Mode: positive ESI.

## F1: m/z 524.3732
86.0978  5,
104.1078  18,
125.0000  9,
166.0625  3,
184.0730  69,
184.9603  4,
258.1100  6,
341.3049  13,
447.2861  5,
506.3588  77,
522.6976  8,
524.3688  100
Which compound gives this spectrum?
LPC 18:0, C26H54NO7P, [M+H]+; lysophosphatidylcholine by its class-specific fragments. tR 2.4 min.
Annotated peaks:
  m/z 524.3688 precursor
  m/z 506.3588 C26H53NO6P+
  m/z 447.2861 C23H44O6P+
  m/z 341.3049 C21H41O3+
  m/z 258.1100 C8H21NO6P+
  m/z 184.0730 C5H15NO4P+
  m/z 125.0000 C2H6O4P+
  m/z 104.1078 C5H14NO+
  m/z 86.0978 C5H12N+

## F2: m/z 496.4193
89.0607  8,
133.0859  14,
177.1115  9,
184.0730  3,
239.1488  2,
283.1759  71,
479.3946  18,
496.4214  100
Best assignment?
Ion C26H58NO7+, likely [M+NH4]+ of C26H54O7; structure open. tR 2.5 min.
Structure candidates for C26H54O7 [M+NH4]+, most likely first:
  3,6,9,12,15,18-Hexaoxadotriacontan-1-ol, CCCCCCCCCCCCCCOCCOCCOCCOCCOCCOCCO: 0.30
  CCCCCCCCCCCCC(C)OCCOCCOCCOCCOCCOCCO (in silico): 0.07
  something else: 0.63
Annotated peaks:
  m/z 496.4214 precursor
  m/z 479.3946 C26H55O7+
  m/z 283.1759 C12H27O7+

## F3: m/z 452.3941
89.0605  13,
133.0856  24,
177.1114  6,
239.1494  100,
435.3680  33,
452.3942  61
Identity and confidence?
Ion C24H54NO6+, likely [M+NH4]+ of C24H50O6; structure open. tR 2.6 min.
Structure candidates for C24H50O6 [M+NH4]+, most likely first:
  CCCCCCCCCCCCCCOCCOCCOCCOCCOCCO: 0.43
  CCCCCCCCCCCCC(C)OCCOCCOCCOCCOCCO (in silico): 0.05
  something else: 0.52
Annotated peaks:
  m/z 452.3942 precursor
  m/z 435.3680 C24H51O6+
  m/z 239.1494 C10H23O6+

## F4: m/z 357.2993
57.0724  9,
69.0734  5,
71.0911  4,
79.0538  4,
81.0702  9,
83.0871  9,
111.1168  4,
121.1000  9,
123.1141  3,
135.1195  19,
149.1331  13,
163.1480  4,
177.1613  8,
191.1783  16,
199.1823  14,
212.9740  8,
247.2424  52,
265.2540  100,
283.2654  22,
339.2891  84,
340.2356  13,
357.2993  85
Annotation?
Tentative: MG 18:1 (C21H40O4, [M+H]+). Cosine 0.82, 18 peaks. tR 3.0 min.
Annotated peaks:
  m/z 357.2993 precursor
  m/z 339.2891 C21H39O3+
  m/z 283.2654 C18H35O2+
  m/z 265.2540 C18H33O+
  m/z 247.2424 C18H31+
  m/z 191.1783 C14H23+
  m/z 163.1480 C12H19+
  m/z 149.1331 C11H17+
  m/z 111.1168 C8H15+
  m/z 81.0702 C6H9+
  m/z 79.0538 C6H7+

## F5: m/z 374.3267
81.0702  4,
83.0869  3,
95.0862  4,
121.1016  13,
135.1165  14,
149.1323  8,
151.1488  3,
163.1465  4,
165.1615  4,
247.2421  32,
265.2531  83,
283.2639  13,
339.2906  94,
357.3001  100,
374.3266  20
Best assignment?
Lipid MG 18:1 (C21H40O4, [M+NH4]+); chains and positions are not fixed. tR 3.0 min.
Annotated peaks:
  m/z 374.3266 precursor
  m/z 357.3001 C21H41O4+
  m/z 339.2906 C21H39O3+
  m/z 283.2639 C18H35O2+
  m/z 265.2531 C18H33O+
  m/z 247.2421 C18H31+
  m/z 149.1323 C11H17+
  m/z 135.1165 C10H15+
  m/z 121.1016 C9H13+
  m/z 95.0862 C7H11+
  m/z 81.0702 C6H9+

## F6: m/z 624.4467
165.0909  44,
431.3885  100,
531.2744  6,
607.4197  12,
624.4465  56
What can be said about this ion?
Ion C35H62NO8+, likely [M+NH4]+ of C35H58O8; structure open. tR 3.1 min.
Structure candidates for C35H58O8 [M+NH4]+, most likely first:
  Cc1c(C)c2c(c(C)c1OC1OC(C(=O)O)C(O)C(O)C1O)CCC(C)(CCCC(C)CCCC(C)CCCC(C)C)O2 (in silico): 0.23
  something else: 0.77
Annotated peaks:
  m/z 624.4465 precursor
  m/z 607.4197 C35H59O8+
  m/z 431.3885 C29H51O2+
  m/z 165.0909 C10H13O2+

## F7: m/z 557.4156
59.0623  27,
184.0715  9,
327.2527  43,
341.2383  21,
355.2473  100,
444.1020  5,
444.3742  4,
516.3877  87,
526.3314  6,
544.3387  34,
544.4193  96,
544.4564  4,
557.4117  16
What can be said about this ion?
The ion is C30H57N2O7+. This ion alone may not settle the call. tR 3.4 min.
Annotated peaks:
  m/z 557.4117 precursor
  m/z 516.3877 C28H54NO7+
  m/z 355.2473 C20H35O5+
  m/z 327.2527 C19H35O4+

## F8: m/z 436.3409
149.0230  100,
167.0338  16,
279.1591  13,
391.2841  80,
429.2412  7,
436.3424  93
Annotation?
Ion C26H46NO4+, likely [M+NH4]+ of C26H42O4; structure open. tR 3.6 min.
Annotated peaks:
  m/z 436.3424 precursor
  m/z 391.2841 C24H39O4+
  m/z 279.1591 C16H23O4+
  m/z 167.0338 C8H7O4+
  m/z 149.0230 C8H5O3+

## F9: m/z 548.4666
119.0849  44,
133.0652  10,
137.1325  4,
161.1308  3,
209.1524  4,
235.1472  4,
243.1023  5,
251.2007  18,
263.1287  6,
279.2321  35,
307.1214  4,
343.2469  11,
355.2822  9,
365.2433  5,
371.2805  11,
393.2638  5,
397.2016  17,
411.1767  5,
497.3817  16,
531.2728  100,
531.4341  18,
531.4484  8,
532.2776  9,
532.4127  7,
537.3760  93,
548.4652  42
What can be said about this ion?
Unknown. tR 3.6 min.

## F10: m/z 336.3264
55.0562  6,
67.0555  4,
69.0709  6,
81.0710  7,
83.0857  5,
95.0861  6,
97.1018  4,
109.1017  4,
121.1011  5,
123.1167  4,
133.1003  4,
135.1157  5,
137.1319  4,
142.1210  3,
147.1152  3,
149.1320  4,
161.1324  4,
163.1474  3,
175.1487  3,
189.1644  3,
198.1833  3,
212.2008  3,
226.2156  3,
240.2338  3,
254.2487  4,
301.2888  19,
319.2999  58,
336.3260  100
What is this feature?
The ion is C22H42NO+. tR 3.8 min.
Annotated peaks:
  m/z 336.3260 precursor
  m/z 319.2999 C22H39O+
  m/z 301.2888 C22H37+
  m/z 254.2487 C16H32NO+
  m/z 240.2338 C15H30NO+
  m/z 226.2156 C14H28NO+
  m/z 212.2008 C13H26NO+
  m/z 175.1487 C13H19+
  m/z 163.1474 C12H19+
  m/z 161.1324 C12H17+
  m/z 149.1320 C11H17+
  m/z 137.1319 C10H17+
  m/z 133.1003 C10H13+
  m/z 123.1167 C9H15+
  m/z 121.1011 C9H13+
  m/z 109.1017 C8H13+
  m/z 97.1018 C7H13+
  m/z 95.0861 C7H11+
  m/z 83.0857 C6H11+
  m/z 81.0710 C6H9+
  m/z 69.0709 C5H9+
  m/z 67.0555 C5H7+

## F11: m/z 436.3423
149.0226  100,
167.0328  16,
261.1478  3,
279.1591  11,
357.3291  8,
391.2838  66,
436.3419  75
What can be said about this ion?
Ion C26H46NO4+, likely [M+NH4]+ of C26H42O4; structure open. tR 4.1 min.
Annotated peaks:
  m/z 436.3419 precursor
  m/z 391.2838 C24H39O4+
  m/z 279.1591 C16H23O4+
  m/z 167.0328 C8H7O4+
  m/z 149.0226 C8H5O3+

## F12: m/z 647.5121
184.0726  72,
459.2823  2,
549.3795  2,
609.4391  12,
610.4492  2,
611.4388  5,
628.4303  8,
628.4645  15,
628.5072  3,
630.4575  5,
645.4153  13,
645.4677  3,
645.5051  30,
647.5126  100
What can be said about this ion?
Fragments are those of a sphingomyelin. Mass fits SM 30:1;O2, C35H71N2O6P, as [M+H]+. tR 4.4 min.
Annotated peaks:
  m/z 647.5126 precursor
  m/z 184.0726 C5H15NO4P+

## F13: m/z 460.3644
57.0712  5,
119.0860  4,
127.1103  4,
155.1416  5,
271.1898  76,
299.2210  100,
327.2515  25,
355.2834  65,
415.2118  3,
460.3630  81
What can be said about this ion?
Ion C25H50NO6+, likely [M+NH4]+ of C25H46O6; structure open. tR 4.5 min.
Annotated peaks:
  m/z 460.3630 precursor
  m/z 355.2834 C21H39O4+
  m/z 327.2515 C19H35O4+
  m/z 299.2210 C17H31O4+
  m/z 271.1898 C15H27O4+

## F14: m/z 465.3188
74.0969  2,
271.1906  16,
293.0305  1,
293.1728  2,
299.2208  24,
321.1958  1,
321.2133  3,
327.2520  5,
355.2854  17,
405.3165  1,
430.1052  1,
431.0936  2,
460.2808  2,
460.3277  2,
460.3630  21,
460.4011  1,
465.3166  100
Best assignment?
Best ion formula, uncertain: C25H46NaO6+. tR 4.5 min.
Annotated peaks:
  m/z 465.3166 precursor
  m/z 355.2854 C21H39O4+
  m/z 293.1728 C15H26NaO4+
  m/z 271.1906 C15H27O4+

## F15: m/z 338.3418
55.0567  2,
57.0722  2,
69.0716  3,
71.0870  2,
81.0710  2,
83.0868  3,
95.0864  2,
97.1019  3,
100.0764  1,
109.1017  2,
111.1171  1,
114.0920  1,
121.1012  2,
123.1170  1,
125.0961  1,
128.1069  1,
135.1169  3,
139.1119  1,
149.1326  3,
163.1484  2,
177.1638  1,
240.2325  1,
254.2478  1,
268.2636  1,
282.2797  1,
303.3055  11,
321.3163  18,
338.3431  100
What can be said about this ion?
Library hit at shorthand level: FA 22:1 amide | C22H43NO | [M+H]+. tR 4.5 min.
Annotated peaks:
  m/z 338.3431 precursor
  m/z 321.3163 C22H41O+
  m/z 303.3055 C22H39+
  m/z 268.2636 C17H34NO+
  m/z 254.2478 C16H32NO+
  m/z 240.2325 C15H30NO+
  m/z 177.1638 C13H21+
  m/z 163.1484 C12H19+
  m/z 149.1326 C11H17+
  m/z 139.1119 C9H15O+
  m/z 135.1169 C10H15+
  m/z 128.1069 C7H14NO+
  m/z 125.0961 C8H13O+
  m/z 123.1170 C9H15+
  m/z 121.1012 C9H13+
  m/z 114.0920 C6H12NO+
  m/z 111.1171 C8H15+
  m/z 109.1017 C8H13+
  m/z 100.0764 C5H10NO+
  m/z 97.1019 C7H13+
  m/z 95.0864 C7H11+
  m/z 83.0868 C6H11+
  m/z 81.0710 C6H9+

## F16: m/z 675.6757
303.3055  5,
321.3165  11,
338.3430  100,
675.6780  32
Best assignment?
The ion is C44H87N2O2+. tR 4.5 min.
Annotated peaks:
  m/z 675.6780 precursor
  m/z 338.3430 C22H44NO+
  m/z 321.3165 C22H41O+
  m/z 303.3055 C22H39+

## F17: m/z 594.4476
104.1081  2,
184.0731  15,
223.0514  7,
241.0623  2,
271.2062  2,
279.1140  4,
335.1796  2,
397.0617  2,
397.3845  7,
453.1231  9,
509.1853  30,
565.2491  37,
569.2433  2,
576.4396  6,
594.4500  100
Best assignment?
Fragments are those of a lysophosphatidylcholine. Mass fits LPC 23:0, C31H64NO7P, as [M+H]+. tR 4.8 min.
Annotated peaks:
  m/z 594.4500 precursor
  m/z 576.4396 C31H63NO6P+
  m/z 397.3845 C29H49+
  m/z 279.1140 C15H20O3P+
  m/z 271.2062 C19H27O+
  m/z 241.0623 C11H14O4P+
  m/z 223.0514 C11H12O3P+
  m/z 184.0731 C5H15NO4P+
  m/z 104.1081 C5H14NO+

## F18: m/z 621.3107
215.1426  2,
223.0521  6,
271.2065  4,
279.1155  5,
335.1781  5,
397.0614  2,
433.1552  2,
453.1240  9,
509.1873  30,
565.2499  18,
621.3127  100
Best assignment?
Ion C33H51O7P2+, likely [M+H]+ of C33H50O7P2; structure open. tR 4.9 min.
Structure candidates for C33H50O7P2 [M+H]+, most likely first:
  CC(C)(C)c1ccc(OP2OCC3(CO2)COP(=O)(Oc2ccc(C(C)(C)C)cc2C(C)(C)C)OC3)c(C(C)(C)C)c1: 0.30
  CC(C)(C)c1ccc(OP2(=O)OCC3(CO2)COP(=O)(c2ccc(C(C)(C)C)cc2C(C)(C)C)OC3)c(C(C)(C)C)c1 (in silico): 0.04
  something else: 0.66
Annotated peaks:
  m/z 621.3127 precursor
  m/z 565.2499 C29H43O7P2+
  m/z 509.1873 C25H35O7P2+
  m/z 453.1240 C21H27O7P2+
  m/z 433.1552 C19H31O7P2+
  m/z 397.0614 C17H19O7P2+
  m/z 271.2065 C19H27O+
  m/z 223.0521 C11H12O3P+
  m/z 215.1426 C15H19O+

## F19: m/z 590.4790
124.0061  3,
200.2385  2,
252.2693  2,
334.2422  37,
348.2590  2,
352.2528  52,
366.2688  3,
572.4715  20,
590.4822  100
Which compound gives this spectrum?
Ion C33H68NO5S+, likely [M+H]+ of C33H67NO5S; structure open. tR 4.9 min.
Structure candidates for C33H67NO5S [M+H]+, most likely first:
  2-(hexadecanoylamino)-3-hydroxyheptadecane-1-sulfonic acid, CCCCCCCCCCCCCCCC(=O)NC(CS(=O)(=O)O)C(O)CCCCCCCCCCCCCC: 0.46
  CC(C)CCCCCCCCCCCCC(=O)NC(CS(=O)(=O)O)C(O)CCCCCCCCCCCC(C)C (in silico): 0.04
  something else: 0.50
Annotated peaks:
  m/z 590.4822 precursor
  m/z 572.4715 C33H66NO4S+
  m/z 366.2688 C18H40NO4S+
  m/z 352.2528 C17H38NO4S+
  m/z 334.2422 C17H36NO3S+
  m/z 124.0061 C2H6NO3S+

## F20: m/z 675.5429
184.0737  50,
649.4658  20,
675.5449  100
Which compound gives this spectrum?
Lipid: SM 32:1;O2 (C37H75N2O6P, [M+H]+). tR 5.1 min.
Annotated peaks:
  m/z 675.5449 precursor
  m/z 184.0737 C5H15NO4P+

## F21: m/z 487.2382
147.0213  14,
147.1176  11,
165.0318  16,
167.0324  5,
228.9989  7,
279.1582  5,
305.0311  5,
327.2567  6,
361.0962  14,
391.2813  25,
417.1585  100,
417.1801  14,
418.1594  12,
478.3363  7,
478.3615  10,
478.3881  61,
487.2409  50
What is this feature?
Unknown. tR 5.2 min.

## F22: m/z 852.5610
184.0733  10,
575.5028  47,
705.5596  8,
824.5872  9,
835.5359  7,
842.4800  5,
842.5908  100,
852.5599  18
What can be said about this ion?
Lipid: PI 34:2 (C43H79O13P, [M+NH4]+). tR 5.3 min.
Annotated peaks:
  m/z 852.5599 precursor
  m/z 835.5359 C43H80O13P+
  m/z 575.5028 C37H67O4+

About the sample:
Source: Mus musculus
Preparation in this study: Plasma from 10-month-old offspring analysed by untargeted QTOF LC-MS; pooled plasma, experiment pool and lipid standard runs included.
Treatment: maternal Western diet plus BPA
Time: 10 months
Material: plasma
Data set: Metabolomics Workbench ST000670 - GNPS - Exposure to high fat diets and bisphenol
